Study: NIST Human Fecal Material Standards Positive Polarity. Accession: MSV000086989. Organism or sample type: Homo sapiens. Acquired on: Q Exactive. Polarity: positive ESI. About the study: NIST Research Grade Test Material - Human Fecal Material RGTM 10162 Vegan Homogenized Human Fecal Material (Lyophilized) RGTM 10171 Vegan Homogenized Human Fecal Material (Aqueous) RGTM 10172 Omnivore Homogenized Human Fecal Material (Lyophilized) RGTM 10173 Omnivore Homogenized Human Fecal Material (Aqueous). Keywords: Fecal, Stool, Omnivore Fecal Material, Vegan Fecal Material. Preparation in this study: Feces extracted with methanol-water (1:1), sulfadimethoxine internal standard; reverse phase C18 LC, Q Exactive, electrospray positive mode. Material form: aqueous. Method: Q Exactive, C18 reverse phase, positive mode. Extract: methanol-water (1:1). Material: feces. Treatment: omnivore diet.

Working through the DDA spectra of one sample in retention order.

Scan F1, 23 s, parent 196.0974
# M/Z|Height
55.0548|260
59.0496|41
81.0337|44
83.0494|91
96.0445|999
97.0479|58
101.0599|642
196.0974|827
Composition C10H14NO3+; not identified further.
Peak assignments: 196.0974: C10H14NO3+ (precursor); 101.0599: C5H9O2+ (loss of C5H5NO); 96.0445: C5H6NO+; 83.0494: C5H7O+; 81.0337: C5H5O+; 59.0496: C3H7O+; 55.0548: C4H7+
Possible structures for C10H13NO3 [M+H]+ (probability): 5-(4-oxo-1-pyridinyl)pentanoic acid, O=C(O)CCCCn1ccc(=O)cc1 (14%); O=C([O-])CCCC[n+]1cccc(O)c1 (in silico) (3%); not listed (83%)

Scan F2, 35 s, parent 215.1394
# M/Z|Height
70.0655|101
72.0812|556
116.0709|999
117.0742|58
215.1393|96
Putatively Valylproline (C10H18N2O3, [M+H]+): CC(C)C(N)C(=O)N1CCCC1C(=O)O.
Peak assignments: 215.1393: C10H19N2O3+ (precursor); 116.0709: C5H10NO2+ from *N1CCCC1C(=O)O; 72.0812: C4H10N+ valine immonium; 70.0655: C4H8N+ pyrrolinium (proline/pyrrolidine immonium)

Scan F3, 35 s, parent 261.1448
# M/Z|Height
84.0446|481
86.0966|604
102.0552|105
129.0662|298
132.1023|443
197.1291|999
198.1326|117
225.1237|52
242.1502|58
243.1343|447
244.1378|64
Likely formula C11H20N2O5 ([M+H]+, ion C11H21N2O5+). Class: Carboxylic acids and derivatives.
Peak assignments: 243.1343: C11H19N2O4+ (loss of H2O); 225.1237: C11H17N2O3+ (loss of 2 H2O); 197.1291: C10H17N2O2+ (loss of CH2O2 + H2O); 132.1023: C6H14NO2+; 129.0662: C5H9N2O2+; 102.0552: C4H8NO2+; 86.0966: C5H12N+; 84.0446: C4H6NO+
Possible structures for C11H20N2O5 [M+H]+ (probability): glutamylisoleucine, CCC(C)C(NC(=O)C(N)CCC(=O)O)C(=O)O (43%); Glu-Leu, CC(C)CC(NC(=O)C(N)CCC(=O)O)C(=O)O (3%); gamma-Glu-Ile, CCC(C)C(NC(=O)CCC(N)C(=O)O)C(=O)O (3%); not listed (51%)

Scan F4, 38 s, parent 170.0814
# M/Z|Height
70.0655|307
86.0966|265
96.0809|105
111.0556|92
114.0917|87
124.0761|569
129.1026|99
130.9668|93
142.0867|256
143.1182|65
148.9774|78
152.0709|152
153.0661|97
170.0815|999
Composition C8H12NO3+; not identified further.
Peak assignments: 170.0815: C8H12NO3+ (precursor); 152.0709: C8H10NO2+ (loss of H2O); 142.0867: C7H12NO2+ (loss of CO); 124.0761: C7H10NO+ (loss of CH2O2); 114.0917: C6H12NO+ (loss of C2O2); 96.0809: C6H10N+ (loss of C2H2O3); 86.0966: C5H12N+ (loss of C3O3); 70.0655: C4H8N+

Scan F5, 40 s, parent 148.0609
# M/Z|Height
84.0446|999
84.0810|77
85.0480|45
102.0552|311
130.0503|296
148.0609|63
[M+H]+, C5H9NO4, NC(CCC(=O)O)C(=O)O, glutamic acid [level 2].
Peak assignments: 148.0609: C5H10NO4+ (precursor); 130.0503: C5H8NO3+ (loss of H2O); 102.0552: C4H8NO2+ (loss of CH2O2); 84.0446: C4H6NO+ (loss of CH2O2 + H2O)

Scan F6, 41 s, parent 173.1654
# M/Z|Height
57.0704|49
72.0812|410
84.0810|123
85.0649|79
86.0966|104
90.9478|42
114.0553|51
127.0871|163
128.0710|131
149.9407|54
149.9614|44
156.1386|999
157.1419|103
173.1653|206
Likely formula C9H20N2O ([M+H]+, ion C9H21N2O+). Class: Carboximidic acids and derivatives.
Peak assignments: 173.1653: C9H21N2O+ (precursor); 156.1386: C9H18NO+ (loss of NH3); 86.0966: C5H12N+ (loss of C4H9NO); 85.0649: C5H9O+ (loss of C4H12N2); 84.0810: C5H10N+ (loss of C4H11NO); 72.0812: C4H10N+; 57.0704: C4H9+

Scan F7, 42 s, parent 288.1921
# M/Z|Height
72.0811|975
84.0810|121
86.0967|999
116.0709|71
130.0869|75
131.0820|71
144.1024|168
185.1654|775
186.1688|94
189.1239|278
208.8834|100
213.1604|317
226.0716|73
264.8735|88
Likely formula C13H25N3O4 ([M+H]+, ion C13H26N3O4+). Class: Polypeptides.
Peak assignments: 213.1604: C11H21N2O2+ (loss of C2H5NO2); 189.1239: C8H17N2O3+ (loss of C5H9NO); 185.1654: C10H21N2O+; 144.1024: C7H14NO2+; 131.0820: C5H11N2O2+; 130.0869: C6H12NO2+; 116.0709: C5H10NO2+; 86.0967: C5H12N+; 84.0810: C5H10N+; 72.0811: C4H10N+

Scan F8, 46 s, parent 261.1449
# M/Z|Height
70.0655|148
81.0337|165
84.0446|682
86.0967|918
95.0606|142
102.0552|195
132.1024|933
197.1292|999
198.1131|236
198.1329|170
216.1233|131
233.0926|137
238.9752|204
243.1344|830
Likely formula C11H20N2O5 ([M+H]+, ion C11H21N2O5+). Class: Carboxylic acids and derivatives.
Peak assignments: 243.1344: C11H19N2O4+ (loss of H2O); 216.1233: C10H18NO4+ (loss of CH3NO); 198.1131: C10H16NO3+ (loss of CH5NO2); 197.1292: C10H17N2O2+ (loss of CH2O2 + H2O); 132.1024: C6H14NO2+; 102.0552: C4H8NO2+; 95.0606: C5H7N2+; 86.0967: C5H12N+; 84.0446: C4H6NO+; 81.0337: C5H5O+; 70.0655: C4H8N+
Possible structures for C11H20N2O5 [M+H]+ (probability): Glu-Leu, CC(C)CC(NC(=O)C(N)CCC(=O)O)C(=O)O (19%); glutamylisoleucine, CCC(C)C(NC(=O)C(N)CCC(=O)O)C(=O)O (10%); not listed (71%)

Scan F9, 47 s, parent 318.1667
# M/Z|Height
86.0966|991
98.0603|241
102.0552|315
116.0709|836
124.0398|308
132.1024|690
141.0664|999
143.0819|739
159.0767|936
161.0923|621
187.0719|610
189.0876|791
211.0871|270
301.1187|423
Likely formula C13H23N3O6 ([M+H]+, ion C13H24N3O6+). Class: Carboxylic acids and derivatives.
Peak assignments: 189.0876: C7H13N2O4+; 187.0719: C7H11N2O4+; 161.0923: C6H13N2O3+; 159.0767: C6H11N2O3+; 143.0819: C6H11N2O2+; 141.0664: C6H9N2O2+; 132.1024: C6H14NO2+; 124.0398: C6H6NO2+; 116.0709: C5H10NO2+; 102.0552: C4H8NO2+; 98.0603: C5H8NO+; 86.0966: C5H12N+
Possible structures for C13H23N3O6 [M+H]+ (probability): Gly-Glu-Ile, CCC(C)C(NC(=O)C(CCC(=O)O)NC(=O)CN)C(=O)O (10%); Gly-Glu-Leu, CC(C)CC(NC(=O)C(CCC(=O)O)NC(=O)CN)C(=O)O (9%); not listed (81%)

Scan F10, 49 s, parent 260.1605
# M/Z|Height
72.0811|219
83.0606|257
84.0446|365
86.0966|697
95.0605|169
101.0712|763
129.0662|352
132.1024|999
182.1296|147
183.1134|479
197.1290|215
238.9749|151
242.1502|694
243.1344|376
Likely formula C11H21N3O4 ([M+H]+, ion C11H22N3O4+).
Peak assignments: 243.1344: C11H19N2O4+ (loss of NH3); 242.1502: C11H20N3O3+ (loss of H2O); 197.1290: C10H17N2O2+ (loss of CH5NO2); 183.1134: C9H15N2O2+ (loss of C2H7NO2); 182.1296: C9H16N3O+ (loss of C2H6O3); 132.1024: C6H14NO2+; 129.0662: C5H9N2O2+; 101.0712: C4H9N2O+; 95.0605: C5H7N2+; 86.0966: C5H12N+; 84.0446: C4H6NO+; 83.0606: C4H7N2+; 72.0811: C4H10N+

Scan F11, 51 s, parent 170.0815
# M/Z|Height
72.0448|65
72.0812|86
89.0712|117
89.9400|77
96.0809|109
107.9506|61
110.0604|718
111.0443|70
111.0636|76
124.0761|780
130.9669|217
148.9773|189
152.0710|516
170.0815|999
Composition C8H12NO3+; not identified further.
Peak assignments: 170.0815: C8H12NO3+ (precursor); 152.0710: C8H10NO2+ (loss of H2O); 124.0761: C7H10NO+ (loss of CH2O2); 111.0443: C6H7O2+ (loss of C2H5NO); 110.0604: C6H8NO+ (loss of C2H4O2); 96.0809: C6H10N+ (loss of C2H2O3); 72.0812: C4H10N+ (loss of C4H2O3); 72.0448: C3H6NO+ (loss of C5H6O2)

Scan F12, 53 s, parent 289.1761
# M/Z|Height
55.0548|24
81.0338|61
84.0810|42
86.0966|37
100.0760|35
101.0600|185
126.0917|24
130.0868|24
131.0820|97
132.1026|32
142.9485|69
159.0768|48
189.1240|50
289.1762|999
Composition C13H25N2O5+; not identified further.
Peak assignments: 289.1762: C13H25N2O5+ (precursor); 189.1240: C8H17N2O3+; 159.0768: C6H11N2O3+; 132.1026: C6H14NO2+; 131.0820: C5H11N2O2+; 130.0868: C6H12NO2+; 126.0917: C7H12NO+; 101.0600: C5H9O2+; 100.0760: C5H10NO+; 86.0966: C5H12N+; 84.0810: C5H10N+; 81.0338: C5H5O+; 55.0548: C4H7+

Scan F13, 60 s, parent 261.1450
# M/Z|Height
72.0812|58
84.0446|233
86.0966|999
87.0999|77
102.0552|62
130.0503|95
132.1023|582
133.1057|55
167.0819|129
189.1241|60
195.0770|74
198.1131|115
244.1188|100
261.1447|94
Tentative: gamma-Glutamylleucine (C11H20N2O5, [M+H]+), CC(C)CC(NC(=O)CCC(N)C(=O)O)C(=O)O, or a close isomer. (Organic acids and derivatives > Carboxylic acids and derivatives).
Peak assignments: 261.1447: C11H21N2O5+ (precursor); 244.1188: C11H18NO5+ (loss of NH3); 198.1131: C10H16NO3+ (loss of CH5NO2); 132.1023: C6H14NO2+; 130.0503: C5H8NO3+; 102.0552: C4H8NO2+; 86.0966: C5H12N+; 84.0446: C4H6NO+

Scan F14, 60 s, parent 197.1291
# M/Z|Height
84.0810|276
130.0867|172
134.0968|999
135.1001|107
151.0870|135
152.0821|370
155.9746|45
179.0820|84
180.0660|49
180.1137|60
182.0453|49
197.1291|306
Likely formula C10H16N2O2 ([M+H]+, ion C10H17N2O2+). Class: Carboxylic acids and derivatives.
Peak assignments: 197.1291: C10H17N2O2+ (precursor); 151.0870: C8H11N2O+ (loss of C2H6O); 134.0968: C9H12N+ (loss of CH5NO2); 130.0867: C6H12NO2+ (loss of C4H5N); 84.0810: C5H10N+
Possible structures for C10H16N2O2 [M+H]+ (probability): alpha-Amino-1H-pyrrole-1-hexanoic acid, NC(CCCCn1cccc1)C(=O)O (44%); not listed (56%)

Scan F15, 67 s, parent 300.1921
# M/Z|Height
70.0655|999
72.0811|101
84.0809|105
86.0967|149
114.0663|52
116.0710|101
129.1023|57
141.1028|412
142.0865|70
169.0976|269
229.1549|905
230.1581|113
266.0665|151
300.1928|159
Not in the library, but it fragments like diprotin A (CCC(C)C(N)C(=O)N1CCCC1C(=O)NC(C(=O)O)C(C)CC) offset by -42.0470 = -C3H6. That gives C14H25N3O4 ([M+H]+). The scaffold is a hypothesis.
Peak assignments: 300.1928: C14H26N3O4+ (precursor); 229.1549: C11H21N2O3+ (loss of C3H5NO); 169.0976: C8H13N2O2+; 141.1028: C7H13N2O+; 129.1023: C6H13N2O+; 116.0710: C5H10NO2+; 86.0967: C5H12N+; 84.0809: C5H10N+; 72.0811: C4H10N+; 70.0655: C4H8N+

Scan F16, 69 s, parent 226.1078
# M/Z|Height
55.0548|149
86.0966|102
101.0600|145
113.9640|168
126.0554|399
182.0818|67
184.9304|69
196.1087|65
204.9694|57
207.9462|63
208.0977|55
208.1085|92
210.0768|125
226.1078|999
Composition C11H16NO4+; not identified further.
Peak assignments: 226.1078: C11H16NO4+ (precursor); 210.0768: C10H12NO4+ (loss of CH4); 208.0977: C11H14NO3+ (loss of H2O); 182.0818: C9H12NO3+ (loss of C2H4O); 126.0554: C6H8NO2+; 101.0600: C5H9O2+; 86.0966: C5H12N+; 55.0548: C4H7+

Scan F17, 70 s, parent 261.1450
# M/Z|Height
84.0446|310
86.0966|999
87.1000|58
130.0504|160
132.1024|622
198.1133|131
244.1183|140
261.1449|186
Putatively gamma-Glutamylleucine (C11H20N2O5, [M+H]+): NC(CCC(=O)NC(CC(C)C)C(=O)O)C(=O)O Isomers are not excluded.
Peak assignments: 261.1449: C11H21N2O5+ (precursor); 244.1183: C11H18NO5+ (loss of NH3); 198.1133: C10H16NO3+ (loss of CH5NO2); 132.1024: C6H14NO2+; 130.0504: C5H8NO3+; 86.0966: C5H12N+; 84.0446: C4H6NO+

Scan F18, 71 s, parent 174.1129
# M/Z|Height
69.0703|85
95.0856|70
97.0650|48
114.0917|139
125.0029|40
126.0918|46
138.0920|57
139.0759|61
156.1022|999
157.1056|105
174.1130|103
Likely formula C8H15NO3 ([M+H]+, ion C8H16NO3+).
Peak assignments: 174.1130: C8H16NO3+ (precursor); 156.1022: C8H14NO2+ (loss of H2O); 139.0759: C8H11O2+ (loss of H2O + NH3); 138.0920: C8H12NO+ (loss of 2 H2O); 126.0918: C7H12NO+ (loss of CH4O2); 114.0917: C6H12NO+ (loss of C2H4O2); 97.0650: C6H9O+ (loss of C2H7NO2); 95.0856: C7H11+ (loss of CH5NO3); 69.0703: C5H9+

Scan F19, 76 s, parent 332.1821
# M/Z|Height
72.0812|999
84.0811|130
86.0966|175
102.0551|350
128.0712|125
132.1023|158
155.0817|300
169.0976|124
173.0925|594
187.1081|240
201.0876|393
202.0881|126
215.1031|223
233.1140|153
Likely formula C14H25N3O6 ([M+H]+, ion C14H26N3O6+).
Peak assignments: 233.1140: C9H17N2O5+ (loss of C5H9NO); 215.1031: C9H15N2O4+; 201.0876: C8H13N2O4+; 187.1081: C8H15N2O3+; 173.0925: C7H13N2O3+; 169.0976: C8H13N2O2+; 155.0817: C7H11N2O2+; 132.1023: C6H14NO2+; 128.0712: C6H10NO2+; 102.0551: C4H8NO2+; 86.0966: C5H12N+; 84.0811: C5H10N+; 72.0812: C4H10N+

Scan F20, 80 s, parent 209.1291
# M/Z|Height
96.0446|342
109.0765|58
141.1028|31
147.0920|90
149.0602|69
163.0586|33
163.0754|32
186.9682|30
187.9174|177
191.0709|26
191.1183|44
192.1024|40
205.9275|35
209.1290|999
Composition C11H17N2O2+; not identified further.
Peak assignments: 209.1290: C11H17N2O2+ (precursor); 192.1024: C11H14NO2+ (loss of NH3); 191.1183: C11H15N2O+ (loss of H2O); 163.0754: C10H11O2+ (loss of CH6N2); 149.0602: C9H9O2+ (loss of C2H8N2); 147.0920: C9H11N2+ (loss of C2H6O2); 141.1028: C7H13N2O+ (loss of C4H4O); 109.0765: C6H9N2+; 96.0446: C5H6NO+

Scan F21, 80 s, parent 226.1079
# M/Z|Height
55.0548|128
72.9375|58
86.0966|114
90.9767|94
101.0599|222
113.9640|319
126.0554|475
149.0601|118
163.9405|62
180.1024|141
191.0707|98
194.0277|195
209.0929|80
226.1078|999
Likely formula C11H15NO4 ([M+H]+, ion C11H16NO4+).
Peak assignments: 226.1078: C11H16NO4+ (precursor); 191.0707: C11H11O3+ (loss of H2O + NH3); 180.1024: C10H14NO2+ (loss of CH2O2); 149.0601: C9H9O2+ (loss of C2H7NO2); 126.0554: C6H8NO2+; 101.0599: C5H9O2+; 86.0966: C5H12N+; 55.0548: C4H7+

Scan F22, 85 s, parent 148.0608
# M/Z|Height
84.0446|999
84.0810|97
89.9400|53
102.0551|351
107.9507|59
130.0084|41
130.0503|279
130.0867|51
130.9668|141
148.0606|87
[M+H]+ of C5H9NO4: glutamic acid, NC(CCC(=O)O)C(=O)O. Class: Carboxylic acids and derivatives.
Peak assignments: 148.0606: C5H10NO4+ (precursor); 130.0503: C5H8NO3+ (loss of H2O); 102.0551: C4H8NO2+ (loss of CH2O2); 84.0446: C4H6NO+ (loss of CH2O2 + H2O)
Possible structures for C5H9NO4 [M+H]+ (probability): glutamic acid, NC(CCC(=O)O)C(=O)O (92%); not listed (8%)

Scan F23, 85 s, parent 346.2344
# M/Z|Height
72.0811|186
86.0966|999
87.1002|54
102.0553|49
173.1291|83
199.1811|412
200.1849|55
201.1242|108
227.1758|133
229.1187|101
Likely formula C16H31N3O5 ([M+H]+, ion C16H32N3O5+). Class: Polypeptides.
Peak assignments: 229.1187: C10H17N2O4+; 227.1758: C12H23N2O2+; 201.1242: C9H17N2O3+; 199.1811: C11H23N2O+; 173.1291: C8H17N2O2+; 102.0553: C4H8NO2+; 86.0966: C5H12N+; 72.0811: C4H10N+

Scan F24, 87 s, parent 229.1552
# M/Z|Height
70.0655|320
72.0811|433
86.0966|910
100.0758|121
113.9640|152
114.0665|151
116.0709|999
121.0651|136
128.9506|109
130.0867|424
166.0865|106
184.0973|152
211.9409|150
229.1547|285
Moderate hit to Leucylproline, CC(C)CC(N)C(=O)N1CCCC1C(=O)O; C11H20N2O3 as [M+H]+. The formula is firmer than the structure.
Peak assignments: 229.1547: C11H21N2O3+ (precursor); 130.0867: C6H12NO2+ (loss of C5H9NO); 116.0709: C5H10NO2+; 86.0966: C5H12N+; 72.0811: C4H10N+; 70.0655: C4H8N+

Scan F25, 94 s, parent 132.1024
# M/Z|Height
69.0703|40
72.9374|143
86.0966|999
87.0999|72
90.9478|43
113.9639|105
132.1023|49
Likely formula C6H13NO2 ([M+H]+, ion C6H14NO2+). Class: Carboxylic acids and derivatives.
Peak assignments: 132.1023: C6H14NO2+ (precursor); 86.0966: C5H12N+ (loss of CH2O2); 69.0703: C5H9+ (loss of CH5NO2)
Possible structures for C6H13NO2 [M+H]+ (probability): Leucine, CC(C)CC(N)C(=O)O (17%); Isoleucine, CCC(C)C(N)C(=O)O (12%); Norleucine, CCCCC(N)C(=O)O (5%); not listed (66%)

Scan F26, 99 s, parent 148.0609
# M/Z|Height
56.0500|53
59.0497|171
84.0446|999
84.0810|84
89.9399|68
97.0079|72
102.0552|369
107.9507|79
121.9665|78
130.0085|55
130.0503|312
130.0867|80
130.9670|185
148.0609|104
[M+H]+ of C5H9NO4: glutamic acid, NC(CCC(=O)O)C(=O)O. Class: Carboxylic acids and derivatives.
Peak assignments: 148.0609: C5H10NO4+ (precursor); 130.0503: C5H8NO3+ (loss of H2O); 102.0552: C4H8NO2+ (loss of CH2O2); 84.0446: C4H6NO+ (loss of CH2O2 + H2O); 59.0497: C3H7O+ (loss of C2H3NO3); 56.0500: C3H6N+ (loss of C2H4O4)
Possible structures for C5H9NO4 [M+H]+ (probability): glutamic acid, NC(CCC(=O)O)C(=O)O (91%); not listed (9%)

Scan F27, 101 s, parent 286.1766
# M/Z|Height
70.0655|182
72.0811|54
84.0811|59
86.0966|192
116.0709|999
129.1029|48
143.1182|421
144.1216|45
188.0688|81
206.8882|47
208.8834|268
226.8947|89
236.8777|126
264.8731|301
Likely formula C13H23N3O4 ([M+H]+, ion C13H24N3O4+). Class: Carboxylic acids and derivatives.
Peak assignments: 143.1182: C7H15N2O+; 129.1029: C6H13N2O+; 116.0709: C5H10NO2+; 86.0966: C5H12N+; 84.0811: C5H10N+; 72.0811: C4H10N+; 70.0655: C4H8N+
Possible structures for C13H23N3O4 [M+H]+ (probability): Ala-Val-Pro, CC(N)C(=O)NC(C(=O)N1CCCC1C(=O)O)C(C)C (51%); Val-Ala-Pro, CC(NC(=O)C(N)C(C)C)C(=O)N1CCCC1C(=O)O (4%); CC(C)CC(N)C(=O)NCC(=O)N1CCCC1C(=O)O (4%); not listed (41%)

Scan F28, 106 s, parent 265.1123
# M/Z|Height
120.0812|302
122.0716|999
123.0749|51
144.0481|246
Composition C12H17N4OS+; not identified further.
Peak assignments: 144.0481: C6H10NOS+; 122.0716: C6H8N3+; 120.0812: C8H10N+

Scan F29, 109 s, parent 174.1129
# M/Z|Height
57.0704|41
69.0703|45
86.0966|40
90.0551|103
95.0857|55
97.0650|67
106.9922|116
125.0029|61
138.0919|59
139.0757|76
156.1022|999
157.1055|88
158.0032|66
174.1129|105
Likely formula C8H15NO3 ([M+H]+, ion C8H16NO3+).
Peak assignments: 174.1129: C8H16NO3+ (precursor); 156.1022: C8H14NO2+ (loss of H2O); 139.0757: C8H11O2+ (loss of H2O + NH3); 138.0919: C8H12NO+ (loss of 2 H2O); 97.0650: C6H9O+ (loss of C2H7NO2); 95.0857: C7H11+ (loss of CH5NO3); 90.0551: C3H8NO2+ (loss of C5H8O); 86.0966: C5H12N+ (loss of C3H4O3); 69.0703: C5H9+; 57.0704: C4H9+

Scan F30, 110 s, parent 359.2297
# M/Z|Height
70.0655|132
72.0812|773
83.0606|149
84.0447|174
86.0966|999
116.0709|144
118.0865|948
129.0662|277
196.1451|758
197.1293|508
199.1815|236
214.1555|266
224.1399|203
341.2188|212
Likely formula C16H30N4O5 ([M+H]+, ion C16H31N4O5+).
Peak assignments: 341.2188: C16H29N4O4+ (loss of H2O); 224.1399: C11H18N3O2+; 214.1555: C10H20N3O2+; 199.1815: C11H23N2O+; 197.1293: C10H17N2O2+; 196.1451: C10H18N3O+; 129.0662: C5H9N2O2+; 118.0865: C5H12NO2+; 116.0709: C5H10NO2+; 86.0966: C5H12N+; 84.0447: C4H6NO+; 83.0606: C4H7N2+; 72.0812: C4H10N+; 70.0655: C4H8N+
Possible structures for C16H30N4O5 [M+H]+ (probability): Gln-Leu-Val, CC(C)CC(NC(=O)C(N)CCC(N)=O)C(=O)NC(C(=O)O)C(C)C (12%); Gln-Ile-Val, CCC(C)C(NC(=O)C(N)CCC(N)=O)C(=O)NC(C(=O)O)C(C)C (8%); not listed (80%)

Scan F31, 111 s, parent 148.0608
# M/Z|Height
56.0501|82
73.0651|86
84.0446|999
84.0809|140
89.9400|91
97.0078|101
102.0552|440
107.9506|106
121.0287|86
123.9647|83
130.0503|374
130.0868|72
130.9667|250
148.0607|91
[M+H]+ of C5H9NO4: glutamic acid, NC(CCC(=O)O)C(=O)O. Class: Carboxylic acids and derivatives.
Peak assignments: 148.0607: C5H10NO4+ (precursor); 130.0503: C5H8NO3+ (loss of H2O); 102.0552: C4H8NO2+ (loss of CH2O2); 84.0446: C4H6NO+ (loss of CH2O2 + H2O); 73.0651: C4H9O+ (loss of CHNO3); 56.0501: C3H6N+ (loss of C2H4O4)
Possible structures for C5H9NO4 [M+H]+ (probability): glutamic acid, NC(CCC(=O)O)C(=O)O (92%); not listed (8%)

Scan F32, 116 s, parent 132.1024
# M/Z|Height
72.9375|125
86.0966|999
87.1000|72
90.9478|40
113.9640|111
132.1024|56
Likely formula C6H13NO2 ([M+H]+, ion C6H14NO2+). Class: Carboxylic acids and derivatives.
Peak assignments: 132.1024: C6H14NO2+ (precursor); 86.0966: C5H12N+ (loss of CH2O2)
Possible structures for C6H13NO2 [M+H]+ (probability): Leucine, CC(C)CC(N)C(=O)O (17%); Isoleucine, CCC(C)C(N)C(=O)O (12%); Norleucine, CCCCC(N)C(=O)O (5%); not listed (66%)

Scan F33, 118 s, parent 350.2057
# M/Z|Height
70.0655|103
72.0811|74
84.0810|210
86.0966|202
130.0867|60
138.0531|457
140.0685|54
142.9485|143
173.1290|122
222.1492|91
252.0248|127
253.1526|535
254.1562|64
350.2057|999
Likely formula C16H29N3O4 ([M+Na]+, ion C16H29N3NaO4+). Class: Carboxylic acids and derivatives.
Peak assignments: 350.2057: C16H29N3NaO4+ (precursor); 253.1526: C11H22N2NaO3+ (loss of C5H7NO); 222.1492: C13H20NO2+; 173.1290: C8H17N2O2+; 140.0685: C5H11NNaO2+; 138.0531: C5H9NNaO2+; 130.0867: C6H12NO2+; 86.0966: C5H12N+; 84.0810: C5H10N+; 72.0811: C4H10N+; 70.0655: C4H8N+
Possible structures for C16H29N3O4 [M+Na]+ (probability): Ile-Val-Pro, CCC(C)C(N)C(=O)NC(C(=O)N1CCCC1C(=O)O)C(C)C (4%); Leu-Val-Pro, CC(C)CC(N)C(=O)NC(C(=O)N1CCCC1C(=O)O)C(C)C (3%); Val-Ile-Pro, CCC(C)C(NC(=O)C(N)C(C)C)C(=O)N1CCCC1C(=O)O (3%); not listed (90%)
